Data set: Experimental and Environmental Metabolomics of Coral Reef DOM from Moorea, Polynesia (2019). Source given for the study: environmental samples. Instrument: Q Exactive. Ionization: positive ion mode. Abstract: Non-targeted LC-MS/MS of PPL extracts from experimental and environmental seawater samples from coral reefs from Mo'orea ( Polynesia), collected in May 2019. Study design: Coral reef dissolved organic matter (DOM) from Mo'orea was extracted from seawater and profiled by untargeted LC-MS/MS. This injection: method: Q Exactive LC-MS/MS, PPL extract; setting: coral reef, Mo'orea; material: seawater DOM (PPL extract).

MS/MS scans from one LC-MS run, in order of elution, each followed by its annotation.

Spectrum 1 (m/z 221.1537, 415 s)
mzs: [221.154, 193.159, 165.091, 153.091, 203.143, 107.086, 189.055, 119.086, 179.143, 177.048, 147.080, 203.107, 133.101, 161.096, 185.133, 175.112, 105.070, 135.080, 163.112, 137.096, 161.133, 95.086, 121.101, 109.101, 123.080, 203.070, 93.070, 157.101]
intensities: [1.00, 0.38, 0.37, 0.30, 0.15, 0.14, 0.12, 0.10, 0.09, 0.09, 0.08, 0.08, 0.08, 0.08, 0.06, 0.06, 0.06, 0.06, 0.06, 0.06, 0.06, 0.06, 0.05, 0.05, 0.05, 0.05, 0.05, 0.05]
assignment: ["precursor", "C13H21O+ (CO lost)", "C10H13O2+ (C4H8 lost)", "C9H13O2+ (C5H8 lost)", "C14H19O+ (H2O lost)", "C8H11+", null, "C9H11+", "C12H19O+ (C2H2O lost)", null, "C10H11O+ (C4H10O lost)", null, "C10H13+ (C4H8O2 lost)", "C11H13O+ (C3H8O lost)", "C14H17+ (2 H2O lost)", "C12H15O+ (C2H6O lost)", "C8H9+", "C9H11O+ (C5H10O lost)", "C11H15O+ (C3H6O lost)", "C9H13O+ (C5H8O lost)", "C12H17+ (C2H4O2 lost)", "C7H11+", "C9H13+", "C8H13+", "C8H11O+ (C6H10O lost)", null, "C7H9+", "C12H13+ (C2H8O2 lost)"]
Annotation?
The ion is C14H21O2+. Confidence 1.00.

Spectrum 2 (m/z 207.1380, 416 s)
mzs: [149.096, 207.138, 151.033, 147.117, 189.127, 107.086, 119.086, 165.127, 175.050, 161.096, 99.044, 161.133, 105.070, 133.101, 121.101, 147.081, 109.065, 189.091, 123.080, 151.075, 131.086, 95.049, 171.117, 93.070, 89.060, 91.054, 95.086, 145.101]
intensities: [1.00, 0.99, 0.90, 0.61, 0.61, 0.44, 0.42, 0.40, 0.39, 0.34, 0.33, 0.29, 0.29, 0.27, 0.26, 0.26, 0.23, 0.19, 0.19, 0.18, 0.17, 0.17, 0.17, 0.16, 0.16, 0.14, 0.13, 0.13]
assignment: ["C10H13O+ (C3H6O lost)", "precursor", null, "C11H15+ (C2H4O2 lost)", "C13H17O+ (H2O lost)", "C8H11+", "C9H11+ (C4H8O2 lost)", "C11H17O+ (C2H2O lost)", null, "C11H13O+ (C2H6O lost)", "C5H7O2+", "C12H17+ (CH2O2 lost)", "C8H9+", "C10H13+ (C3H6O2 lost)", "C9H13+ (C4H6O2 lost)", "C10H11O+ (C3H8O lost)", "C7H9O+ (C6H10O lost)", null, "C8H11O+ (C5H8O lost)", "C9H11O2+ (C4H8 lost)", "C10H11+ (C3H8O2 lost)", "C6H7O+", "C13H15+ (2 H2O lost)", "C7H9+", null, "C7H7+", "C7H11+", "C11H13+ (C2H6O2 lost)"]
Which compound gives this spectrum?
The ion is C13H19O2+. Confidence 1.00.

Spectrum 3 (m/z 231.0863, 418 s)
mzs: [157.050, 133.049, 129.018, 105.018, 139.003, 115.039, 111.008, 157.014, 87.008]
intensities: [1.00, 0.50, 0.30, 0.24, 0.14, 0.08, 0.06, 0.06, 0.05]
assignment: ["C7H9O4+ (C3H6O2 lost)", "C5H9O4+ (C5H6O2 lost)", "C5H5O4+", "C3H5O4+", null, "C5H7O3+", "C5H3O3+", "C6H5O5+ (C4H10O lost)", "C3H3O3+"]
Which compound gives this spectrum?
Likely formula C10H14O6 ([M+H]+, ion C10H15O6+). Confidence 0.77.
Chance of each structure: 0.07 5-ethoxy-3-ethoxycarbonyl-3-hydroxy-5-oxopentanoic acid, CCOC(=O)CC(O)(CC(=O)O)C(=O)OCC as [M+H-H2O]+ | 0.06 CCOC(=O)CC(=O)CC(=O)C(=O)OCC as [M+H]+ (in silico) | 0.05 CCOC(=O)CC(O)(CC(=O)OCC)C(=O)O as [M+H-H2O]+ | 0.82 other
